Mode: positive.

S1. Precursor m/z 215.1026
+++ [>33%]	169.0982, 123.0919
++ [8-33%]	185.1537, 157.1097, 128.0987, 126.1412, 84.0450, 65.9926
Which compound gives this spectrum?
Main product ions: 169.0982 C8H13N2O2+, 123.0919 C7H11N2+, 84.0450 C4H6NO+. Ion formula C9H15N2O4+; adduct and structure open. (p = 0.92). Observed at 107 s.

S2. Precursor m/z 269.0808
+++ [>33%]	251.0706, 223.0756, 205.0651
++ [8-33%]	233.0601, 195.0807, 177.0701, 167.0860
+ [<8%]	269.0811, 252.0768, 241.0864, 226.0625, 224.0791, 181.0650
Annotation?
Peaks explained: 223.0756 C15H11O2+, 205.0651 C15H9O+. Ion formula C16H13O4+; adduct and structure open. (p = 1.00). Observed at 366 s.

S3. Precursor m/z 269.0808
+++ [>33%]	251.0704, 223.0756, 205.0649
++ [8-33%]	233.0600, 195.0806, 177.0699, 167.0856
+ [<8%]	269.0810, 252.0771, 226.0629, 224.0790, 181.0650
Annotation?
Peaks explained: 251.0704 C16H11O3+, 223.0756 C15H11O2+, 205.0649 C15H9O+. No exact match. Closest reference: Hydrangenol, O=C1OC(c2ccc(O)cc2)Cc2cccc(O)c21 ([M+H]+ 257.0808), shifted by +12.0000 (+C). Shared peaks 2, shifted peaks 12. So [M+H]+ of C16H12O4. The scaffold is a hypothesis. Observed at 337 s.

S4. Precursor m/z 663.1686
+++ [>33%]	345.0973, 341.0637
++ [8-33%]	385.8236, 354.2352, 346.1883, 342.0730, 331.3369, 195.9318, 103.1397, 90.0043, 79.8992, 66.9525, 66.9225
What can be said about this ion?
Main product ions: 345.0973 C18H17O7+, 341.0637 C16H14NaO7+. Ion formula C32H32NaO14+; adduct and structure open. (p = 0.90). Observed at 337 s.

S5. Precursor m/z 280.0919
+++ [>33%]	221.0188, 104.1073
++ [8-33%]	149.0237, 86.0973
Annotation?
Main product ions: 221.0188 C5H11NaO6P+, 104.1073 C5H14NO+, 86.0973 C5H12N+. C8H20NO6P, seen as [M+Na]+; assigned to Glycero-3-phosphocholine, C[N+](C)(C)CCOP(=O)([O-])OCC(O)CO. Likely class: Glycerophospholipids. (p = 0.97). Observed at 40 s.
Chance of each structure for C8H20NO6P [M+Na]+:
  Glycero-3-phosphocholine, C[N+](C)(C)CCOP(=O)([O-])OCC(O)CO, p=0.97
  other, p=0.03

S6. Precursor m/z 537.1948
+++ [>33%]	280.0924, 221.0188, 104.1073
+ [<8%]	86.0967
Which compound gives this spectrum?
Peaks explained: 280.0924 C8H20NNaO6P+, 104.1073 C5H14NO+, 86.0967 C5H12N+. Ion formula C16H40N2NaO12P2+; adduct and structure open. Likely class: Glycerophospholipids. (p = 0.97). Observed at 41 s.

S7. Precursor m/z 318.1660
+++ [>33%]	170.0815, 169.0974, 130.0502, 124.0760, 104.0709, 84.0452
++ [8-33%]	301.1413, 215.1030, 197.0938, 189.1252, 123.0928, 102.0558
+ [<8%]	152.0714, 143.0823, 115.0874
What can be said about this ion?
Assigned ions: 169.0974 C8H13N2O2+, 104.0709 C4H10NO2+, 84.0452 C4H6NO+. Ion C13H24N3O6+, likely [M+H]+ of C13H23N3O6; structure open. (p = 0.94). Observed at 308 s.

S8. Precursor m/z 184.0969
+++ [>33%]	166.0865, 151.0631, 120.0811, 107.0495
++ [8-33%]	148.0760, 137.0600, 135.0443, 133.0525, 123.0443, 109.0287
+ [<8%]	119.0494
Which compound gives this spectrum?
Fragment formulas: 166.0865 C9H12NO2+, 148.0760 C9H10NO+, 135.0443 C8H7O2+, 123.0443 C7H7O2+, 120.0811 C8H10N+, 107.0495 C7H7O+. Ion C9H14NO3+, likely [M+H]+ of C9H13NO3; structure open. Likely class: Phenols. (p = 1.00). Observed at 52 s.
Chance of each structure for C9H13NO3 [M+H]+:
  Epinephrine, CNCC(O)c1ccc(O)c(O)c1, p=0.29
  other, p=0.71

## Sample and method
Instrument: Thermo Fusion
This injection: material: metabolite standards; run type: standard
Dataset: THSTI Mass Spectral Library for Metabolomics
